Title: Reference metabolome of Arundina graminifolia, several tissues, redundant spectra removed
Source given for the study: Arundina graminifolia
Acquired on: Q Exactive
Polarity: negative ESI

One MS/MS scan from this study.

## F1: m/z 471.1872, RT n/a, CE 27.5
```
59.0138	100% C2H3O2-
71.0138	34% C3H3O2-
72.9932	3% C2HO3-
73.0295	29% C3H5O2-
83.0137	5% C4H3O2-
85.0295	13% C4H5O2-
86.0012	3%
87.0089	11% C3H3O3-
87.0451	4%
89.0244	25% C3H5O3-
95.0140	4% C5H3O2-
101.0245	41% C4H5O3-
103.0402	8%
113.0244	14% C5H5O3-
115.0401	6% C5H7O3-
119.0351	11% C4H7O4-
125.0247	3% C6H5O3-
131.0352	12% C5H7O4-
143.0350	15% C6H7O4-
145.0508	4% C6H9O4-
149.0454	2% C5H9O5-
161.0460	6%
163.0612	23%
179.0558	4%
205.0718	26% C8H13O6-
247.0825	8% C10H15O7-
283.1201	3%
429.1767	29%
430.1809	3%
471.1902	3% C22H31O11- (precursor)
```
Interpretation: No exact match. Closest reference: Glucopyranoside, 2-phenylethyl 2-O-beta-D-xylopyranosyl-, OCC1OC(OCCc2ccccc2)C(OC2OCC(O)C(O)C2O)C(O)C1O ([M-H]- 415.1610), shifted by +56.0262 (+C3H4O). Likely C22H32O11, observed as [M-H]-. The scaffold is a hypothesis.
